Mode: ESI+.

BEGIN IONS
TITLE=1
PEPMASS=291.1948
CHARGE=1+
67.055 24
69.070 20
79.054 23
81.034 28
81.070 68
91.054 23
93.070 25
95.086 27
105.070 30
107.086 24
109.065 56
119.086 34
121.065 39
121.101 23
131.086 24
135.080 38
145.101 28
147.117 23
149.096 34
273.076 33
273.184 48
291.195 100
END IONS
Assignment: Ion formula C18H27O3+; adduct and structure open. (p = 1.00). RT 178 s.
Peak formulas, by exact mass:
67.055: C5H7+
69.070: C5H9+
79.054: C6H7+
81.034: C5H5O+
81.070: C6H9+
91.054: C7H7+
93.070: C7H9+
95.086: C7H11+
105.070: C8H9+
107.086: C8H11+
109.065: C7H9O+
119.086: C9H11+
121.065: C8H9O+
121.101: C9H13+
131.086: C10H11+
135.080: C9H11O+
145.101: C11H13+
147.117: C11H15+
149.096: C10H13O+
273.184: C18H25O2+ (loss of H2O)
291.195: C18H27O3+ precursor

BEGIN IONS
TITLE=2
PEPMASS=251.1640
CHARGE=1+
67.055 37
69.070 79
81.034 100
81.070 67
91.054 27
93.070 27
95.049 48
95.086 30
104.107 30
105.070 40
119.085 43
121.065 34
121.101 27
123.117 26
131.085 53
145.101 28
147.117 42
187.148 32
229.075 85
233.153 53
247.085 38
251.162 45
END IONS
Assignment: Ion formula C15H23O3+; adduct and structure open. (p = 1.00). RT 179 s.
Peak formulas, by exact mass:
67.055: C5H7+
69.070: C5H9+
81.034: C5H5O+
81.070: C6H9+
91.054: C7H7+
93.070: C7H9+
95.049: C6H7O+
95.086: C7H11+
105.070: C8H9+
119.085: C9H11+
121.065: C8H9O+
121.101: C9H13+
123.117: C9H15+
131.085: C10H11+
145.101: C11H13+
147.117: C11H15+
187.148: C14H19+ (loss of CH2O2 + H2O)
233.153: C15H21O2+ (loss of H2O)
251.162: C15H23O3+ precursor

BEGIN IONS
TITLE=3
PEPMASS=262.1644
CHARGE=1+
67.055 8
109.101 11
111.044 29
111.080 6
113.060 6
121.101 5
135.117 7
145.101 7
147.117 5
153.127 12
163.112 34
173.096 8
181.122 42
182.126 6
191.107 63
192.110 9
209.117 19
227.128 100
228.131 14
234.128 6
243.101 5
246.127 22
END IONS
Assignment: C12H24NO5+; most likely C12H20O5 as [M+NH4]+. No structure assigned. (p = 0.98). RT 180 s.
Peak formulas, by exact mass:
67.055: C5H7+
109.101: C8H13+
111.044: C6H7O2+
111.080: C7H11O+
113.060: C6H9O2+
121.101: C9H13+
135.117: C10H15+
145.101: C11H13+
147.117: C11H15+
153.127: C10H17O+
163.112: C11H15O+ (loss of CH9NO4)
173.096: C12H13O+ (loss of H11NO4)
181.122: C11H17O2+ (loss of CH7NO3)
191.107: C12H15O2+ (loss of H9NO3)
209.117: C12H17O3+ (loss of 2 H2O + NH3)
227.128: C12H19O4+ (loss of H2O + NH3)
Possible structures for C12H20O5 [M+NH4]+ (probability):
0.30 4-Oxododecanedioic acid, O=C(O)CCCCCCCC(=O)CCC(=O)O
0.04 6-Oxododecanedioic acid, O=C(O)CCCCCC(=O)CCCCC(=O)O
0.66 something else

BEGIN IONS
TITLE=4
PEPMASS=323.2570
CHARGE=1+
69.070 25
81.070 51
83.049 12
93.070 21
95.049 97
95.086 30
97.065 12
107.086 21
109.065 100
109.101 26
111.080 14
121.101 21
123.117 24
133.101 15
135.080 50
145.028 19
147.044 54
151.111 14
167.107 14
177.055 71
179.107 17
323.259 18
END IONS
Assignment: Ion formula C20H35O3+; adduct and structure open. (p = 1.00). RT 180 s.
Peak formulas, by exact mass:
69.070: C5H9+
81.070: C6H9+
83.049: C5H7O+
93.070: C7H9+
95.049: C6H7O+
95.086: C7H11+
97.065: C6H9O+
107.086: C8H11+
109.065: C7H9O+
109.101: C8H13+
111.080: C7H11O+
121.101: C9H13+
123.117: C9H15+
133.101: C10H13+
135.080: C9H11O+
151.111: C10H15O+
167.107: C10H15O2+
179.107: C11H15O2+
323.259: C20H35O3+ precursor

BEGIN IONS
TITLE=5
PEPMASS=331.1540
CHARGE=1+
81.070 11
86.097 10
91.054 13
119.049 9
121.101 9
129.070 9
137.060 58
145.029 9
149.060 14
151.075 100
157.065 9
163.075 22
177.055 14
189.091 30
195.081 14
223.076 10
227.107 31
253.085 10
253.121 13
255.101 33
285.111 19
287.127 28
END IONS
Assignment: Level 4: C19H23O5+. RT 182 s.
Peak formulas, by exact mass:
81.070: C6H9+
91.054: C7H7+
119.049: C8H7O+
121.101: C9H13+
129.070: C10H9+
137.060: C8H9O2+
145.029: C9H5O2+
149.060: C9H9O2+
151.075: C9H11O2+
157.065: C11H9O+
163.075: C10H11O2+
177.055: C10H9O3+
189.091: C12H13O2+
195.081: C14H11O+
227.107: C15H15O2+
253.085: C16H13O3+ (loss of C3H10O2)
253.121: C17H17O2+ (loss of C2H6O3)
255.101: C16H15O3+ (loss of C3H8O2)
285.111: C17H17O4+ (loss of C2H6O)
287.127: C17H19O4+ (loss of C2H4O)

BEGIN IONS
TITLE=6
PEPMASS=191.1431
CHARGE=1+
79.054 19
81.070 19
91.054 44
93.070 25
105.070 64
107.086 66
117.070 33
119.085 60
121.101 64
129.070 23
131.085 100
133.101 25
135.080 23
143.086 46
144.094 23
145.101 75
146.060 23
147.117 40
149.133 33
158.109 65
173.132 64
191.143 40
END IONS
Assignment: Ion formula C13H19O+; adduct and structure open. (p = 1.00). RT 184 s.
Peak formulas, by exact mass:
79.054: C6H7+
81.070: C6H9+
91.054: C7H7+
93.070: C7H9+ (loss of C6H10O)
105.070: C8H9+ (loss of C5H10O)
107.086: C8H11+ (loss of C5H8O)
117.070: C9H9+ (loss of C4H10O)
119.085: C9H11+ (loss of C4H8O)
121.101: C9H13+ (loss of C4H6O)
129.070: C10H9+ (loss of C3H10O)
131.085: C10H11+ (loss of C3H8O)
133.101: C10H13+ (loss of C3H6O)
135.080: C9H11O+ (loss of C4H8)
143.086: C11H11+ (loss of C2H8O)
144.094: C11H12+•
145.101: C11H13+ (loss of C2H6O)
147.117: C11H15+ (loss of C2H4O)
149.133: C11H17+ (loss of C2H2O)
158.109: C12H14+•
173.132: C13H17+ (loss of H2O)
191.143: C13H19O+ precursor

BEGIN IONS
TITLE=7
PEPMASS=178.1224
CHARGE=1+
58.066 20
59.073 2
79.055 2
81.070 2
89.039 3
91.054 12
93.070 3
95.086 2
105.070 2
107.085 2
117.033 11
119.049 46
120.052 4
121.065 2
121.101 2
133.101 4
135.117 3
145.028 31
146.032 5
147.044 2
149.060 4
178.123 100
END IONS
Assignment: Ion formula C11H16NO+; adduct and structure open. (p = 1.00). RT 184 s.
Peak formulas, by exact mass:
58.066: C3H8N+
89.039: C7H5+ (loss of C4H11NO)
91.054: C7H7+ (loss of C4H9NO)
93.070: C7H9+ (loss of C4H7NO)
107.085: C8H11+ (loss of C3H5NO)
119.049: C8H7O+ (loss of C3H9N)
121.101: C9H13+ (loss of C2H3NO)
133.101: C10H13+ (loss of CH3NO)
135.117: C10H15+ (loss of HNCO)
178.123: C11H16NO+ precursor
Possible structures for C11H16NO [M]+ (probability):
0.16 (2-formylphenyl)methyl-trimethylazanium, C[N+](C)(C)Cc1ccccc1C=O
0.09 trimethyl(phenacyl)azanium, C[N+](C)(C)CC(=O)c1ccccc1
0.06 (3-formylphenyl)methyl-trimethylazanium, C[N+](C)(C)Cc1cccc(C=O)c1
0.69 something else

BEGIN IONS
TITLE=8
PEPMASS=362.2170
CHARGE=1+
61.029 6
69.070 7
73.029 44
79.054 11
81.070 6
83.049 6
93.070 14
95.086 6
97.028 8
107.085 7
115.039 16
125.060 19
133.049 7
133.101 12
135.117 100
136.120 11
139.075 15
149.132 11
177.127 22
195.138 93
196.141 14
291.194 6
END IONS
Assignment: Level 3: related to the [M+NH4]+ ion of 2-[2-[(Z)-pent-2-enyl]-3-[3,4,5-trihydroxy-6-(hydroxymethyl)oxan-2-yl]oxycyclopentyl]acetic acid, CCC=CCC1C(CC(=O)O)CCC1OC1OC(CO)C(O)C(O)C1O, with -CH2O (-30.0106 Da). Formula C17H28O7, [M+NH4]+. The formula is firmer than the structure. RT 184 s.
Peak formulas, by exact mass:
61.029: C2H5O2+
69.070: C5H9+
79.054: C6H7+
81.070: C6H9+
83.049: C5H7O+
93.070: C7H9+
95.086: C7H11+
97.028: C5H5O2+
107.085: C8H11+
115.039: C5H7O3+
125.060: C7H9O2+
133.101: C10H13+
135.117: C10H15+
139.075: C8H11O2+
149.132: C11H17+
177.127: C12H17O+
195.138: C12H19O2+

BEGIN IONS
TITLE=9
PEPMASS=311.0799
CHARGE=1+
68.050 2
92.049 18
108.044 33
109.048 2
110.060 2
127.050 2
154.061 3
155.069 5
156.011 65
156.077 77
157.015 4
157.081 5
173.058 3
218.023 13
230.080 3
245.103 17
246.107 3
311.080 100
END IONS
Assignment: Neutral formula C12H14N4O4S ([M+H]+); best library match Sulfadimethoxine, SMILES COc1cc(NS(=O)(=O)c2ccc(N)cc2)nc(OC)n1. Could also be Sulfadoxine (COc1ncnc(NS(=O)(=O)c2ccc(N)cc2)c1OC). Belongs to Benzenoids / Benzene and substituted derivatives. RT 185 s.
Peak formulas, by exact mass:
92.049: C6H6N+
108.044: C6H6NO+
110.060: C6H8NO+
127.050: C5H7N2O2+
154.061: C6H8N3O2+
156.011: C6H6NO2S+
156.077: C6H10N3O2+
218.023: C6H8N3O4S+ (loss of C6H7N)
245.103: C12H13N4O2+ (loss of H2O2S)
311.080: C12H15N4O4S+ precursor

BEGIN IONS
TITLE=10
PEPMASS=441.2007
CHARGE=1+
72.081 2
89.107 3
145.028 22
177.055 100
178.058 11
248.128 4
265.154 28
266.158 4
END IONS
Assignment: [M+H]+ of Diferuloyl putrescine (C24H28N2O6); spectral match. COc1cc(C=CC(=O)NCCCCNC(=O)C=Cc2ccc(O)c(OC)c2)ccc1O. Compound class: Phenols. RT 187 s.
Peak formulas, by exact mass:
145.028: C9H5O2+
177.055: C10H9O3+ feruloyl acylium
248.128: C14H18NO3+ from *CCCCNC(=O)C=Cc1ccc(O)c(OC)c1
265.154: C14H21N2O3+ from *NCCCCNC(=O)C=Cc1ccc(O)c(OC)c1

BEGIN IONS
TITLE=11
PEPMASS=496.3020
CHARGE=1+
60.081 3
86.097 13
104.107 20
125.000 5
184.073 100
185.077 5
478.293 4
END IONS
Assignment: Lipid PC 15:0 (C23H46NO8P, [M+H]+); chains and positions are not fixed. (p = 0.95). RT 191 s.
Peak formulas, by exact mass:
86.097: C5H12N+
104.107: C5H14NO+
125.000: C2H6O4P+
184.073: C5H15NO4P+

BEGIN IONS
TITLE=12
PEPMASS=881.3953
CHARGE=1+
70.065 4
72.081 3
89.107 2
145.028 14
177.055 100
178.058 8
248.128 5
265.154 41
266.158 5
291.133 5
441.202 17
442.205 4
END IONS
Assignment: Ion formula C48H57N4O12+; adduct and structure open. Class: Cinnamic acids and derivatives. (p = 0.97). RT 192 s.
Peak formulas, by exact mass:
70.065: C4H8N+
145.028: C9H5O2+
177.055: C10H9O3+
248.128: C14H18NO3+
265.154: C14H21N2O3+
291.133: C15H19N2O4+
441.202: C24H29N2O6+
Possible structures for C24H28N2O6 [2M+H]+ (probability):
0.30 Diferuloyl putrescine, COc1cc(C=CC(=O)NCCCCNC(=O)C=Cc2ccc(O)c(OC)c2)ccc1O
0.70 something else

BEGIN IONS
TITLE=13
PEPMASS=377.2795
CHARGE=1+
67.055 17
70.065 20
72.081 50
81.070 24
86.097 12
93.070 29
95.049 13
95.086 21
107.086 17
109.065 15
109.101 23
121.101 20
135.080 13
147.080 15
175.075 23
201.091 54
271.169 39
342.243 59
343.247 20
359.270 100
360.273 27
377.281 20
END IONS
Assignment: Ion formula probably C22H37N2O3+. (p = 0.80). RT 194 s.
Peak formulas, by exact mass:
67.055: C5H7+
70.065: C4H8N+
72.081: C4H10N+
81.070: C6H9+
86.097: C5H12N+
93.070: C7H9+
95.049: C6H7O+
95.086: C7H11+
107.086: C8H11+
109.065: C7H9O+
109.101: C8H13+
121.101: C9H13+
135.080: C9H11O+
147.080: C10H11O+
175.075: C11H11O2+
201.091: C13H13O2+
342.243: C22H32NO2+ (loss of H2O + NH3)
359.270: C22H35N2O2+ (loss of H2O)
377.281: C22H37N2O3+ precursor

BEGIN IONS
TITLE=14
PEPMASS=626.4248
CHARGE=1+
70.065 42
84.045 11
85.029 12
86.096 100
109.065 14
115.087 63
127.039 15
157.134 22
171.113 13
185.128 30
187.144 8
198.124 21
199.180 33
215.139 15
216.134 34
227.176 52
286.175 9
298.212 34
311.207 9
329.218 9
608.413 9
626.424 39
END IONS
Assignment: C30H56N7O7+; most likely C30H55N7O7 as [M+H]+. No structure assigned. Class: Carboxylic acids and derivatives. (p = 0.98). RT 197 s.
Peak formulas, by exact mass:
70.065: C4H8N+
84.045: C4H6NO+
85.029: C4H5O2+
86.096: C5H12N+
109.065: C7H9O+
115.087: C5H11N2O+
127.039: C6H7O3+
157.134: C8H17N2O+
171.113: C8H15N2O2+
185.128: C9H17N2O2+
187.144: C9H19N2O2+
198.124: C9H16N3O2+
199.180: C11H23N2O+
215.139: C10H19N2O3+
216.134: C9H18N3O3+
227.176: C12H23N2O2+
286.175: C13H24N3O4+
298.212: C15H28N3O3+
329.218: C15H29N4O4+
608.413: C30H54N7O6+ (loss of H2O)
626.424: C30H56N7O7+ precursor

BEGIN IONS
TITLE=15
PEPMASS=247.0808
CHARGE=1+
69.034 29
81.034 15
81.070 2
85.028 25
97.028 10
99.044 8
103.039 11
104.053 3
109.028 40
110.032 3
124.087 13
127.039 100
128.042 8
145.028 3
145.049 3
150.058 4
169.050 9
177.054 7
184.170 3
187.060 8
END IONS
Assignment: Ion formula C10H15O7+; adduct and structure open. (p = 1.00). RT 197 s.
Peak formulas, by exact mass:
69.034: C4H5O+
81.034: C5H5O+
85.028: C4H5O2+
97.028: C5H5O2+
99.044: C5H7O2+
103.039: C4H7O3+
109.028: C6H5O2+
127.039: C6H7O3+
169.050: C8H9O4+ (loss of C2H6O3)
187.060: C8H11O5+ (loss of C2H4O2)
Possible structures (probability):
0.09 CC(=O)OC1C2COC(O2)C(OC(C)=O)C1O as [M+H]+
0.05 cellulose acetate, CC(=O)OCC1OC(O)C(OC(C)=O)C(O)C1O as [M+H-H2O]+
0.04 CC(=O)OC1C2OCC(O2)C(O)C1OC(C)=O as [M+H]+
0.04 CC(=O)OCC1OC(O)(COC(C)=O)C(O)C1O as [M+H-H2O]+
0.78 something else

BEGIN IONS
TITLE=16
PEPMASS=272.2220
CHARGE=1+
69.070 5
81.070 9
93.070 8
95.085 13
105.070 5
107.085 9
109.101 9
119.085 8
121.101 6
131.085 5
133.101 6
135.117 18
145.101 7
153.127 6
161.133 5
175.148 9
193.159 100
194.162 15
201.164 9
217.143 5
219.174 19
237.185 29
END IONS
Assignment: C15H30NO3+; most likely C15H26O3 as [M+NH4]+. No structure assigned. (p = 0.94). RT 199 s.
Peak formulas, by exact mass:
69.070: C5H9+
81.070: C6H9+
93.070: C7H9+
95.085: C7H11+
105.070: C8H9+
107.085: C8H11+
109.101: C8H13+
119.085: C9H11+
121.101: C9H13+
131.085: C10H11+
133.101: C10H13+
135.117: C10H15+
145.101: C11H13+
153.127: C10H17O+
161.133: C12H17+
175.148: C13H19+ (loss of C2H11NO3)
193.159: C13H21O+ (loss of C2H9NO2)
201.164: C15H21+ (loss of H9NO3)
219.174: C15H23O+ (loss of 2 H2O + NH3)
237.185: C15H25O2+ (loss of H2O + NH3)

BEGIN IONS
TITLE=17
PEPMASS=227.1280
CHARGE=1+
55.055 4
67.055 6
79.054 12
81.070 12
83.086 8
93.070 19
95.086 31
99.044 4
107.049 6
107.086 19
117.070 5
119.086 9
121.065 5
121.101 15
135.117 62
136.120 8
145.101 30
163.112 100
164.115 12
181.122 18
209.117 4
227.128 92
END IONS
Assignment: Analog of Dodecanedioic acid (O=C(O)CCCCCCCCCCC(=O)O); mass difference -4.0313, -H4. Ion C12H19O4+, neutral C12H18O4. The link is tentative. RT 200 s.
Peak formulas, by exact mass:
55.055: C4H7+
67.055: C5H7+
79.054: C6H7+
81.070: C6H9+
83.086: C6H11+
93.070: C7H9+
95.086: C7H11+
107.049: C7H7O+
107.086: C8H11+
117.070: C9H9+
119.086: C9H11+
121.065: C8H9O+
121.101: C9H13+
135.117: C10H15+ (loss of C2H4O4)
145.101: C11H13+ (loss of CH6O4)
163.112: C11H15O+ (loss of CH2O2 + H2O)
181.122: C11H17O2+ (loss of CH2O2)
209.117: C12H17O3+ (loss of H2O)
227.128: C12H19O4+ precursor

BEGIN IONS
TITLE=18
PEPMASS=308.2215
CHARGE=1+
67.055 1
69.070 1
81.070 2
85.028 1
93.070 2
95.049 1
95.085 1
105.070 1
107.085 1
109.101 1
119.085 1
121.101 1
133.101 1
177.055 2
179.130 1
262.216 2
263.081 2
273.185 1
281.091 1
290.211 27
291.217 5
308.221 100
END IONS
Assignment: Ion formula C18H30NO3+; adduct and structure open. (p = 0.99). RT 200 s.
Peak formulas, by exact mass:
81.070: C6H9+
93.070: C7H9+
95.049: C6H7O+
95.085: C7H11+
107.085: C8H11+
262.216: C17H28NO+ (loss of CH2O2)
273.185: C18H25O2+ (loss of H2O + NH3)
290.211: C18H28NO2+ (loss of H2O)
308.221: C18H30NO3+ precursor

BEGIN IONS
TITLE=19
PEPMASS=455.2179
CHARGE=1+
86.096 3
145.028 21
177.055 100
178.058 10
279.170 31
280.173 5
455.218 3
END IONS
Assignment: Level 3: related to the [M+H]+ ion of Diferuloyl putrescine, COc1cc(C=CC(=O)NCCCCNC(=O)C=Cc2ccc(O)c(OC)c2)ccc1O, with +CH2 (+14.0157 Da). So [M+H]+ of C25H30N2O6. Likely change: one more CH2 (methylated form or homolog). The scaffold is a hypothesis. RT 201 s.
Peak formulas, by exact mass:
145.028: C9H5O2+
177.055: C10H9O3+
279.170: C15H23N2O3+
455.218: C25H31N2O6+ precursor

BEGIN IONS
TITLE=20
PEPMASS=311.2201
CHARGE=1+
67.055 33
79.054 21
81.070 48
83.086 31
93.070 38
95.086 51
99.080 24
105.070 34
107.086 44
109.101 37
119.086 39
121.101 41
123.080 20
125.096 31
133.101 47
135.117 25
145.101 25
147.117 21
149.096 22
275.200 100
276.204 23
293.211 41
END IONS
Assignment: Ion formula C18H31O4+; adduct and structure open. Class: Fatty Acyls. (p = 1.00). RT 202 s.
Peak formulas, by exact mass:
67.055: C5H7+
79.054: C6H7+
81.070: C6H9+
83.086: C6H11+
93.070: C7H9+
95.086: C7H11+
99.080: C6H11O+
105.070: C8H9+
107.086: C8H11+
109.101: C8H13+
119.086: C9H11+
121.101: C9H13+
123.080: C8H11O+
125.096: C8H13O+
133.101: C10H13+
135.117: C10H15+
145.101: C11H13+
147.117: C11H15+
149.096: C10H13O+
275.200: C18H27O2+ (loss of 2 H2O)
293.211: C18H29O3+ (loss of H2O)

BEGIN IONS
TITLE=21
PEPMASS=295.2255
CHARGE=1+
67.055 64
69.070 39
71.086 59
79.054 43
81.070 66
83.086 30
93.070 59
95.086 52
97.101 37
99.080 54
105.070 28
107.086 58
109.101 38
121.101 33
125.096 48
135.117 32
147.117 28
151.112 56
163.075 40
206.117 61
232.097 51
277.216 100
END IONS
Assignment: Ion formula C18H31O3+; adduct and structure open. (p = 1.00). RT 203 s.
Peak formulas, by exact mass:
67.055: C5H7+
69.070: C5H9+
71.086: C5H11+
79.054: C6H7+
81.070: C6H9+
83.086: C6H11+
93.070: C7H9+
95.086: C7H11+
97.101: C7H13+
99.080: C6H11O+
105.070: C8H9+
107.086: C8H11+
109.101: C8H13+
121.101: C9H13+
125.096: C8H13O+
135.117: C10H15+
147.117: C11H15+
151.112: C10H15O+
277.216: C18H29O2+ (loss of H2O)

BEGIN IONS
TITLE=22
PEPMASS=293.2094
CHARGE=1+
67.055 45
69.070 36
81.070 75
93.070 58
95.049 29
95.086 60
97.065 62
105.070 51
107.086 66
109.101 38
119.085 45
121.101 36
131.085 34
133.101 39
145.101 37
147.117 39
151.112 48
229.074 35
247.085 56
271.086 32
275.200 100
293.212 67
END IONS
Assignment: Ion formula C18H29O3+; adduct and structure open. Class: Fatty Acyls. (p = 1.00). RT 204 s.
Peak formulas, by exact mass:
67.055: C5H7+
69.070: C5H9+
81.070: C6H9+
93.070: C7H9+
95.049: C6H7O+
95.086: C7H11+
97.065: C6H9O+
105.070: C8H9+
107.086: C8H11+
109.101: C8H13+
119.085: C9H11+
121.101: C9H13+
131.085: C10H11+
133.101: C10H13+
145.101: C11H13+
147.117: C11H15+
151.112: C10H15O+
275.200: C18H27O2+ (loss of H2O)
293.212: C18H29O3+ precursor

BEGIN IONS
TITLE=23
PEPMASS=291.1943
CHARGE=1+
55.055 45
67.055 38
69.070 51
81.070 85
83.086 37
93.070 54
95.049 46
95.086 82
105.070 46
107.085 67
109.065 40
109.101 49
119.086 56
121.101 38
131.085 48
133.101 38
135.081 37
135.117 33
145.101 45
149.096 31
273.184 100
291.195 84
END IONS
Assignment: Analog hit: FA 18:2;O3 | [M+H-2H2O]+ | delta -2.0157 | -H2. Ion formula C18H27O3+. The link is tentative. RT 205 s.
Peak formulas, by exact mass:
55.055: C4H7+
67.055: C5H7+
69.070: C5H9+
81.070: C6H9+
83.086: C6H11+
93.070: C7H9+
95.049: C6H7O+
95.086: C7H11+
105.070: C8H9+
107.085: C8H11+
109.065: C7H9O+
109.101: C8H13+
119.086: C9H11+
121.101: C9H13+
131.085: C10H11+
133.101: C10H13+
135.081: C9H11O+
135.117: C10H15+
145.101: C11H13+
149.096: C10H13O+
273.184: C18H25O2+ (loss of H2O)
291.195: C18H27O3+ precursor

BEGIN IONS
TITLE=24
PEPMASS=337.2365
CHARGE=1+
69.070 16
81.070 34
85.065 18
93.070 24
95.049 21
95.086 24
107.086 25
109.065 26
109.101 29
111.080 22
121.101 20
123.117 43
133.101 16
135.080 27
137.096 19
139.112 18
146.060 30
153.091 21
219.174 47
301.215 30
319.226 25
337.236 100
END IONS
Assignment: C20H33O4+; most likely C20H32O4 as [M+H]+. No structure assigned. (p = 0.86). RT 205 s.
Peak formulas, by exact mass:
69.070: C5H9+
81.070: C6H9+
85.065: C5H9O+
93.070: C7H9+
95.049: C6H7O+
95.086: C7H11+
107.086: C8H11+
109.065: C7H9O+
109.101: C8H13+
111.080: C7H11O+
121.101: C9H13+
123.117: C9H15+
133.101: C10H13+
135.080: C9H11O+
137.096: C9H13O+
139.112: C9H15O+
153.091: C9H13O2+
219.174: C15H23O+
301.215: C20H29O2+ (loss of 2 H2O)
319.226: C20H31O3+ (loss of H2O)
337.236: C20H33O4+ precursor

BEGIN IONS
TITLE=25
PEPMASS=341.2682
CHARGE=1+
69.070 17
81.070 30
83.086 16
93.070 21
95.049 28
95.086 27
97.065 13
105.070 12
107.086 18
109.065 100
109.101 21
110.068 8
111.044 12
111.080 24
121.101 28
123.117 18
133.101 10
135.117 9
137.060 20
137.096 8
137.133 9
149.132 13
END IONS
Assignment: Ion formula C20H37O4+; adduct and structure open. (p = 1.00). RT 206 s.
Peak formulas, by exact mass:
69.070: C5H9+
81.070: C6H9+
83.086: C6H11+
93.070: C7H9+
95.049: C6H7O+
95.086: C7H11+
97.065: C6H9O+
105.070: C8H9+
107.086: C8H11+
109.065: C7H9O+
109.101: C8H13+
111.044: C6H7O2+
111.080: C7H11O+
121.101: C9H13+
123.117: C9H15+
133.101: C10H13+
135.117: C10H15+
137.060: C8H9O2+
137.096: C9H13O+
137.133: C10H17+
149.132: C11H17+

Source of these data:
Species: Mus musculus
MS platform: Q Exactive
Study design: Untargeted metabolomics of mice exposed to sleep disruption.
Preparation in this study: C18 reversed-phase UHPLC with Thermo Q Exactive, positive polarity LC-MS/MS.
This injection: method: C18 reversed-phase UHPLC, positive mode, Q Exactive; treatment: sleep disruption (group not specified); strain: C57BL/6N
Title: ONR MouseStudy
Keywords: Sleep disruption
